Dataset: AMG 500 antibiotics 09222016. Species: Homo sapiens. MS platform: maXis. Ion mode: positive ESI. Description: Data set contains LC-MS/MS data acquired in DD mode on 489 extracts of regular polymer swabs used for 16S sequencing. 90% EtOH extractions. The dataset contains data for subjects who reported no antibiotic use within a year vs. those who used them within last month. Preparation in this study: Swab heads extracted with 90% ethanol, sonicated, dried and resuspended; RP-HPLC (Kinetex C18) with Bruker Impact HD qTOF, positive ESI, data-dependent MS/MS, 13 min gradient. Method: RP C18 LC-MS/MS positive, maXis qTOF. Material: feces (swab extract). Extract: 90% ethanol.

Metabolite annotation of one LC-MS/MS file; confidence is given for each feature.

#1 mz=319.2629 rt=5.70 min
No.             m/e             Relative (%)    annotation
1               113.0595        100             C6H9O2+
2               299.3123        54
3               81.0708         48              C6H9+
4               87.0438         42              C4H7O2+
5               317.3214        35
6               109.1014        32              C8H13+
7               319.2627        26              C21H35O2+ (precursor)
8               95.0847         25              C7H11+
9               131.0874        24
10              95.0496         19              C6H7O+
11              105.0675        15
12              300.3214        15
13              83.0855         15              C6H11+
14              301.2520        15              C21H33O+
15              107.0833        14
16              79.0547         14              C6H7+
17              93.0683         14
18              145.0999        13              C11H13+
19              97.1014         13              C7H13+
20              161.1303        13
21              110.1057        11
22              269.3011        10
Annotation?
Ion formula C21H35O2+; adduct and structure open.
Structure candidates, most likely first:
  3alpha-hydroxy-5alpha-pregnan-20-one, CC(=O)C1CCC2C3CCC4CC(O)CCC4(C)C3CCC12C as [M+H]+, p=0.25
  CC1CC(=O)CC2CCC3C(CCC4(C)C3CCC4(C)O)C12C as [M+H]+, p=0.07
  Pregnanetriol, CC(O)C1(O)CCC2C3CCC4CC(O)CCC4(C)C3CCC21C as [M+H-H2O]+, p=0.05
  something else, p=0.63

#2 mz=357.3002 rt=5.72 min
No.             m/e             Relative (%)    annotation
1               95.0854         100             C7H11+
2               81.0702         70              C6H9+
3               109.1004        51              C8H13+
4               121.1008        42              C9H13+
5               123.1169        40              C9H15+
6               83.0841         38
7               261.2557        34              C19H33+
8               97.1021         21
9               79.0534         20              C6H7+
10              135.1156        18              C10H15+
11              279.2661        18              C19H35O+
12              149.1329        17              C11H17+
13              107.0862        16              C8H11+
14              93.0689         15              C7H9+
15              111.1158        13              C8H15+
16              165.1632        11              C12H21+
17              137.1334        10
18              179.1794        7               C13H23+
19              96.0894         7
20              163.1505        7
21              97.0623         6
22              151.1486        6               C11H19+
Identity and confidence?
Ion C21H41O4+, likely [M+H]+ of C21H40O4; structure open.

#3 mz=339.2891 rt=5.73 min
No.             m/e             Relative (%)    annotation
1               95.0847         100             C7H11+
2               81.0699         78              C6H9+
3               109.1013        52              C8H13+
4               83.0844         47              C6H11+
5               261.2592        31
6               97.0990         29
7               149.1299        26
8               121.1015        24              C9H13+
9               123.1196        24
10              279.2682        22              C19H35O+
11              79.0535         19              C6H7+
12              135.1153        17              C10H15+
13              111.1169        9               C8H15+
14              137.1355        9
15              112.1174        8
16              205.1963        8
17              98.0680         8
18              181.1166        7
19              191.1801        7               C14H23+
20              163.1608        7
21              97.0638         7               C6H9O+
22              179.1735        6
What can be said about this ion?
Ion formula C21H39O3+; adduct and structure open.

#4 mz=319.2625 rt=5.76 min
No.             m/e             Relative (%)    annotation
1               85.0283         100             C4H5O2+
2               81.0688         43              C6H9+
3               319.2620        36              C21H35O2+ (precursor)
4               317.3244        33
5               113.0595        30              C6H9O2+
6               95.0489         29              C6H7O+
7               95.0844         29              C7H11+
8               299.3125        26
9               93.0694         26              C7H9+
10              301.2507        25              C21H33O+
11              133.1008        21              C10H13+
12              107.0835        20
13              123.1158        20              C9H15+
14              121.0996        19
15              109.0994        17
16              87.0441         16              C4H7O2+
17              147.1155        16              C11H15+
18              145.0977        15
19              219.2098        14              C16H27+
20              79.0542         12              C6H7+
21              105.0691        12              C8H9+
22              157.1015        12              C12H13+
Which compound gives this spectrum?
Ion formula C21H35O2+; adduct and structure open.

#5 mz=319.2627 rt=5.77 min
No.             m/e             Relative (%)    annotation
1               85.0285         100             C4H5O2+
2               81.0699         55              C6H9+
3               299.3108        41
4               317.3217        38
5               93.0687         30              C7H9+
6               121.1033        25
7               79.0560         22
8               109.1017        19              C8H13+
9               145.1019        19
10              199.1425        19
11              83.0850         18              C6H11+
12              123.1152        18
13              95.0833         17
14              129.0692        16              C10H9+
15              107.0831        15
16              133.0993        13
17              257.2271        12              C19H29+
18              113.0596        12              C6H9O2+
19              319.2650        12              C21H35O2+ (precursor)
20              163.1467        11              C12H19+
21              301.2492        11
22              201.1653        10
What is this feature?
Ion formula C21H35O2+; adduct and structure open.
Structure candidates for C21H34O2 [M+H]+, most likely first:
  3alpha-hydroxy-5alpha-pregnan-20-one, CC(=O)C1CCC2C3CCC4CC(O)CCC4(C)C3CCC12C, p=0.07
  CC1CC(=O)CC2CCC3C(CCC4(C)C3CCC4(C)O)C12C, p=0.05
  CCCCCC=CCC=CCC=CCC1CC1CCCC(=O)O, p=0.05
  1-Hydroxy-2,5,12,15-heneicosatetraen-4-one, CCCCCC=CCC=CCCCCCC=CC(=O)C=CCO, p=0.04
  something else, p=0.79

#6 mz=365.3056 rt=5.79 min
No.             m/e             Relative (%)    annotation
1               95.0854         100             C7H11+
2               81.0699         74              C6H9+
3               121.1011        52              C9H13+
4               109.1013        51              C8H13+
5               93.0701         42              C7H9+
6               135.1168        36              C10H15+
7               287.2738        35              C21H35+
8               305.2833        30              C21H37O+
9               79.0542         25              C6H7+
10              107.0853        20              C8H11+
11              123.1162        17              C9H15+
12              175.1478        16              C13H19+
13              97.1016         16              C7H13+
14              83.0856         15              C6H11+
15              149.1326        15              C11H17+
16              161.1321        15              C12H17+
17              119.0857        14              C9H11+
18              137.1331        14              C10H17+
19              133.1012        13              C10H13+
20              147.1158        11              C11H15+
21              91.0549         10              C7H7+
22              151.1487        9               C11H19+
Identity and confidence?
Ion formula C23H41O3+; adduct and structure open.

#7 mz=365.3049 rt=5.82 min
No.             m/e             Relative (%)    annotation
1               81.0697         100             C6H9+
2               95.0847         97              C7H11+
3               109.1006        60              C8H13+
4               121.1000        54              C9H13+
5               135.1173        52              C10H15+
6               93.0692         41              C7H9+
7               79.0546         38              C6H7+
8               107.0848        33              C8H11+
9               123.1163        28              C9H15+
10              305.2832        27              C21H37O+
11              83.0852         25              C6H11+
12              287.2732        24              C21H35+
13              91.0539         22              C7H7+
14              97.0999         20              C7H13+
15              133.1002        19              C10H13+
16              149.1317        18              C11H17+
17              363.3365        17
18              119.0854        16              C9H11+
19              175.1484        15              C13H19+
20              105.0688        14              C8H9+
21              147.1169        14              C11H15+
22              191.1810        12
What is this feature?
Ion formula C23H41O3+; adduct and structure open.

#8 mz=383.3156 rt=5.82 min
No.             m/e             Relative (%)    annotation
1               95.0854         100             C7H11+
2               81.0699         98              C6H9+
3               121.1005        79              C9H13+
4               287.2731        62              C21H35+
5               109.1008        54              C8H13+
6               135.1157        49              C10H15+
7               93.0696         42              C7H9+
8               305.2841        40              C21H37O+
9               79.0537         37              C6H7+
10              107.0848        36              C8H11+
11              133.1007        34              C10H13+
12              123.1162        29              C9H15+
13              83.0854         29              C6H11+
14              175.1467        27              C13H19+
15              161.1326        23              C12H17+
16              147.1180        21
17              91.0535         18              C7H7+
18              97.1016         18              C7H13+
19              137.1317        17              C10H17+
20              191.1811        16
21              119.0848        16
22              163.1481        16              C12H19+
What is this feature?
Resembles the [M+H]+ spectrum of Avocadene 2-acetate (C=CCCCCCCCCCCCC(O)CC(CO)OC(C)=O, m/z 329.2686); the precursor differs by +C4H6. Likely C23H42O4, observed as [M+H]+. The formula is firmer than the structure.

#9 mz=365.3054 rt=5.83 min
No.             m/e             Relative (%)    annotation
1               95.0854         100             C7H11+
2               81.0699         81              C6H9+
3               121.1007        67              C9H13+
4               109.1015        53              C8H13+
5               135.1160        39              C10H15+
6               305.2845        37              C21H37O+
7               93.0702         36              C7H9+
8               107.0854        34              C8H11+
9               287.2745        27              C21H35+
10              83.0857         27              C6H11+
11              123.1167        25              C9H15+
12              79.0547         24              C6H7+
13              97.1003         23              C7H13+
14              149.1313        19              C11H17+
15              133.1009        18              C10H13+
16              161.1332        16
17              363.3383        15
18              119.0853        15              C9H11+
19              91.0548         15              C7H7+
20              175.1479        14              C13H19+
21              191.1785        13              C14H23+
22              137.1318        12              C10H17+
Annotation?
Ion formula C23H41O3+; adduct and structure open.

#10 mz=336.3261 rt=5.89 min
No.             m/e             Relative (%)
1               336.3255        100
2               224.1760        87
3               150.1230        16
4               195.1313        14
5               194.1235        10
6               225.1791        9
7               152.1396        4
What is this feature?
No annotation.

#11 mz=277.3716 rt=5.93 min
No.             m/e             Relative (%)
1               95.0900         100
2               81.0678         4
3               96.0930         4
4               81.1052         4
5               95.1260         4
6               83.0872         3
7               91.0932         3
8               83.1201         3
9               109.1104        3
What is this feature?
Not annotated.

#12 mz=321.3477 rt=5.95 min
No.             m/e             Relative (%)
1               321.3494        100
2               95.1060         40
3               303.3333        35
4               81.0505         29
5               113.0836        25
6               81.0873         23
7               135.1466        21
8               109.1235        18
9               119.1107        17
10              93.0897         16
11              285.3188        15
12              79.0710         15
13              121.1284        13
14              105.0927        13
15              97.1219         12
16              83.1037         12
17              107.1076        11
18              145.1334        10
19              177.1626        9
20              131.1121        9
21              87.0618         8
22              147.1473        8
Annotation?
No confident match or formula.

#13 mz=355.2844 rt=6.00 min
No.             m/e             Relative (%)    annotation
1               277.2527        100             C19H33O+
2               295.2630        88              C19H35O2+
3               113.0595        53              C6H9O2+
4               95.0490         28              C6H7O+
5               278.2560        17
6               296.2664        15
7               87.0451         3
8               114.0642        3
9               81.0708         3
10              109.1014        2
Best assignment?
Ion C21H39O4+, likely [M+H]+ of C21H38O4; structure open.
Structure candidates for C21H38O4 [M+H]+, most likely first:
  Persenone B, CCCCCCCCCCCCCC=CC(=O)CC(O)COC(C)=O, p=0.45
  C=CCCCCCCCC(O)C1CC(OC(C)=O)C(CCCCC)O1, p=0.03
  something else, p=0.52

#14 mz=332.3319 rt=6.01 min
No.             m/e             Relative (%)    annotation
1               332.3316        100             C23H42N+ (precursor)
2               91.0543         36              C7H7+
3               240.2693        12              C16H34N+
4               241.2716        2
5               92.0581         1
6               227.2034        1
Best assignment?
Benzyl-dimethyl-tetradecylammonium, CCCCCCCCCCCCCC[N+](C)(C)Cc1ccccc1 or a close isomer (C23H42N, [M]+). Likely class: Benzene and substituted derivatives.
Structure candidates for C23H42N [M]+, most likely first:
  Benzyl-dimethyl-tetradecylammonium, CCCCCCCCCCCCCC[N+](C)(C)Cc1ccccc1, p=0.93
  something else, p=0.07

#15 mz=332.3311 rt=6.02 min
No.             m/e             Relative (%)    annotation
1               332.3318        100             C23H42N+ (precursor)
2               91.0544         33              C7H7+
3               240.2685        22              C16H34N+
4               241.2732        4
5               92.0588         1
6               105.0691        1
7               283.7842        1
8               303.9374        1
What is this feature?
Benzyl-dimethyl-tetradecylammonium, CCCCCCCCCCCCCC[N+](C)(C)Cc1ccccc1 or a close isomer (C23H42N, [M]+).
Structure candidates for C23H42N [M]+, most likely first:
  Benzyl-dimethyl-tetradecylammonium, CCCCCCCCCCCCCC[N+](C)(C)Cc1ccccc1, p=0.96
  something else, p=0.04

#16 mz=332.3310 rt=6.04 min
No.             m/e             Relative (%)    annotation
1               332.3311        100             C23H42N+ (precursor)
2               91.0539         37              C7H7+
3               240.2683        24              C16H34N+
4               241.2746        3
5               98.1011         1
6               185.1075        1
7               135.0948        1
What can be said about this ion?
Benzyl-dimethyl-tetradecylammonium, CCCCCCCCCCCCCC[N+](C)(C)Cc1ccccc1 or a close isomer (C23H42N, [M]+). Likely class: Benzene and substituted derivatives.
Structure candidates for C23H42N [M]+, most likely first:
  Benzyl-dimethyl-tetradecylammonium, CCCCCCCCCCCCCC[N+](C)(C)Cc1ccccc1, p=0.94
  something else, p=0.06

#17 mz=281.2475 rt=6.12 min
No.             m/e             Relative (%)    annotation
1               97.1005         100             C7H13+
2               83.0863         96              C6H11+
3               95.0858         80              C7H11+
4               111.1177        68              C8H15+
5               245.2243        65              C18H29+
6               81.0700         64              C6H9+
7               263.2340        62
8               119.0843        51              C9H11+
9               109.1005        50              C8H13+
10              93.0695         46              C7H9+
11              147.1163        36              C11H15+
12              91.0548         35              C7H7+
13              123.1155        35              C9H15+
14              246.2321        34              C18H30+•
15              161.1316        33
16              151.1144        32
17              133.0994        32
18              135.1164        28              C10H15+
19              125.1342        25
20              175.1460        23
21              121.0992        21
22              79.0541         19              C6H7+
Annotation?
Ion formula C18H33O2+; adduct and structure open.

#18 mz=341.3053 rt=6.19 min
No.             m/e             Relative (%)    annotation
1               95.0849         100             C7H11+
2               81.0700         57              C6H9+
3               109.0998        45              C8H13+
4               97.1005         39              C7H13+
5               83.0852         35              C6H11+
6               111.1169        27              C8H15+
7               123.1164        26              C9H15+
8               137.1325        17              C10H17+
9               281.2815        16              C19H37O+
10              263.2761        12
11              96.0875         11
12              79.0534         9               C6H7+
13              151.1492        7
14              85.1005         6               C6H13+
15              82.0734         6
16              93.0673         4
17              84.0888         4
18              124.1204        4
19              112.1214        3
20              113.1350        3
21              221.2247        3
22              80.0679         2
What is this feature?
Ion formula C21H41O3+; adduct and structure open.

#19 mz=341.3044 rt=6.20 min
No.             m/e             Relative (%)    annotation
1               95.0853         100             C7H11+
2               81.0700         63              C6H9+
3               109.1013        40              C8H13+
4               97.1007         32              C7H13+
5               83.0860         28              C6H11+
6               123.1177        27
7               137.1320        15              C10H17+
8               281.2851        13              C19H37O+
9               111.1164        12              C8H15+
10              125.1334        8
11              79.0553         7
12              263.2729        7               C19H35+
13              85.1016         6               C6H13+
14              323.2960        4
15              96.0866         4
16              151.1473        4               C11H19+
17              193.1917        4
18              165.1637        3
19              221.2282        3
20              138.1350        3
21              85.0615         2
22              264.2817        2
Annotation?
Ion formula C21H41O3+; adduct and structure open.

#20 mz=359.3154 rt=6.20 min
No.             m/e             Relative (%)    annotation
1               95.0851         100             C7H11+
2               81.0697         75              C6H9+
3               109.1010        66              C8H13+
4               123.1162        45              C9H15+
5               97.1011         40              C7H13+
6               83.0858         39              C6H11+
7               111.1161        30              C8H15+
8               281.2850        27              C19H37O+
9               263.2724        23              C19H35+
10              137.1319        22              C10H17+
11              151.1483        10              C11H19+
12              323.2917        9               C21H39O2+
13              125.1309        8
14              96.0885         8
15              85.1013         6
16              103.0395        5               C4H7O3+
17              165.1655        4
18              282.2840        4
19              110.1034        4
20              99.1171         4               C7H15+
21              79.0542         4               C6H7+
22              179.1814        3
Annotation?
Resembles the [M+H]+ spectrum of 2,4-dihydroxyheptadecyl acetate (CCCCCCCCCCCCCC(O)CC(O)COC(C)=O, m/z 331.2843); the precursor differs by +C2H4. That gives C21H42O4 ([M+H]+). Reads as C2H4 more (chain two carbons longer, or two methyls). The formula is firmer than the structure.

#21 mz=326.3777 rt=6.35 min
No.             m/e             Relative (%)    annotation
1               326.3774        100             C22H48N+ (precursor)
2               186.2206        12              C12H28N+
3               97.1018         2               C7H13+
4               81.0702         1
5               247.2383        1
6               83.0857         1               C6H11+
7               311.2966        1
8               310.3140        1
9               85.1008         1               C6H13+
10              187.2262        1
11              111.1187        1
12              109.1016        1
13              123.1171        1
14              135.1156        1
15              265.2558        1
16              184.2064        1               C12H26N+
17              93.0697         1
18              95.0861         1
19              291.3025        1
What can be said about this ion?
Ion formula C22H48N+; adduct and structure open. Likely class: Organonitrogen compounds.

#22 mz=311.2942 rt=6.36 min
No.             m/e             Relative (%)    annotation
1               247.2400        100             C18H31+
2               311.2928        95              C20H39O2+ (precursor)
3               265.2546        60
4               135.1168        57              C10H15+
5               97.0649         41              C6H9O+
6               121.1007        40              C9H13+
7               97.1010         34              C7H13+
8               81.0701         34              C6H9+
9               85.1011         26              C6H13+
10              125.0958        24              C8H13O+
11              163.1457        23
12              266.2569        19
13              83.0862         19              C6H11+
14              95.0860         19              C7H11+
15              111.1168        17              C8H15+
16              109.1001        17              C8H13+
17              107.0853        15              C8H11+
18              93.0697         15              C7H9+
19              153.1256        14
20              125.1304        12
21              149.1325        12              C11H17+
22              111.0795        11              C7H11O+
Which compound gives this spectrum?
Ion C20H39O2+, likely [M+H]+ of C20H38O2; structure open. Likely class: Fatty Acyls.

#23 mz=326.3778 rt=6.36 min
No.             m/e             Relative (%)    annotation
1               326.3782        100             C22H48N+ (precursor)
2               186.2217        22              C12H28N+
3               184.2045        2               C12H26N+
4               187.2224        2
5               95.0843         2
6               83.0863         2               C6H11+
7               310.3147        1
8               311.2881        1
9               177.1651        1
10              247.2457        1
11              81.0697         1
12              93.0720         1
13              265.2559        1
14              111.1187        1
What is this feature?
Didecyl-dimethylammonium, CCCCCCCCCC[N+](C)(C)CCCCCCCCCC or a close isomer (C22H48N, [M]+). Likely class: Organonitrogen compounds.
Structure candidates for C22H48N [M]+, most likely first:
  Didecyl-dimethylammonium, CCCCCCCCCC[N+](C)(C)CCCCCCCCCC, p=0.93
  something else, p=0.07

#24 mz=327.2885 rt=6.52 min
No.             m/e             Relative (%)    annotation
1               141.1273        100             C9H17O+
2               299.2582        86              C18H35O3+
3               253.2510        45              C17H33O+
4               263.2339        28
5               81.0702         27              C6H9+
6               245.2247        26              C18H29+
7               186.2199        26
8               109.1012        25              C8H13+
9               83.0844         23              C6H11+
10              264.2437        22
11              281.2494        16
12              97.0991         14
13              107.0855        14              C8H11+
14              95.0845         12              C7H11+
15              125.0966        12              C8H13O+
16              235.2378        11
17              123.1147        11
18              137.1345        11
19              163.1507        10
20              207.1740        9
21              300.2590        9
22              121.1017        8               C9H13+
Which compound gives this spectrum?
Ion C20H39O3+, likely [M+H]+ of C20H38O3; structure open.
Structure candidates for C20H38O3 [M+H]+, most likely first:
  ethyl 10-oxooctadecanoate, CCCCCCCCC(=O)CCCCCCCCC(=O)OCC, p=0.25
  something else, p=0.75

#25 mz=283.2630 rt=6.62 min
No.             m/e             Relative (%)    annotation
1               83.0859         100             C6H11+
2               247.2409        83              C18H31+
3               135.1158        69              C10H15+
4               265.2516        59              C18H33O+
5               97.1006         56              C7H13+
6               81.0691         50              C6H9+
7               153.1283        48
8               85.1013         46              C6H13+
9               283.2616        46              C18H35O2+ (precursor)
10              167.1430        39              C11H19O+
11              109.1003        37              C8H13+
12              163.1479        35
13              177.1622        35
14              111.1185        29
15              149.1319        28              C11H17+
16              121.0996        24
17              125.0981        24
18              195.1701        24
19              97.0620         21
20              111.0799        21              C7H11O+
21              115.0759        21              C6H11O2+
22              88.0764         20
What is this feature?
Ion formula C18H35O2+; adduct and structure open. May be an in-source fragment.
